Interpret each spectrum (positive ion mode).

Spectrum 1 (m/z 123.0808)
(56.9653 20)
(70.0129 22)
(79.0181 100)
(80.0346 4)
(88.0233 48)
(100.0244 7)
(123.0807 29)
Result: C8H11O+; most likely C8H10O as [M+H]+. No structure assigned. (p = 0.99). Retention 3.4 min.
Peak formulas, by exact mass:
79.0181 = C5H3O+
123.0807 = C8H11O+ (precursor)

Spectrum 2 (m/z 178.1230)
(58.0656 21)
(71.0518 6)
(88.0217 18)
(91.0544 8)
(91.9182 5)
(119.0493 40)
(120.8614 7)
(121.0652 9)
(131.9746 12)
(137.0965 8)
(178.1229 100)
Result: Ion formula C11H16NO+; adduct and structure open. (p = 1.00). Retention 3.5 min.
Ranked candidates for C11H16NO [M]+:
0.33 (3-formylphenyl)methyl-trimethylazanium, C[N+](C)(C)Cc1cccc(C=O)c1
0.27 (2-formylphenyl)methyl-trimethylazanium, C[N+](C)(C)Cc1ccccc1C=O
0.16 trimethyl(phenacyl)azanium, C[N+](C)(C)CC(=O)c1ccccc1
0.04 (4-formylphenyl)methyl-trimethylazanium, C[N+](C)(C)Cc1ccc(C=O)cc1
0.20 other
Peak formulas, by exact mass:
58.0656 = C3H8N+
91.0544 = C7H7+
119.0493 = C8H7O+
121.0652 = C8H9O+
137.0965 = C9H13O+
178.1229 = C11H16NO+ (precursor)

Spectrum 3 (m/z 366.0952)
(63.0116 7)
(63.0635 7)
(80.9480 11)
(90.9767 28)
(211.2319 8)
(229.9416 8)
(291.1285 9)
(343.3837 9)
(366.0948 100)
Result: Unassigned. Retention 3.5 min.

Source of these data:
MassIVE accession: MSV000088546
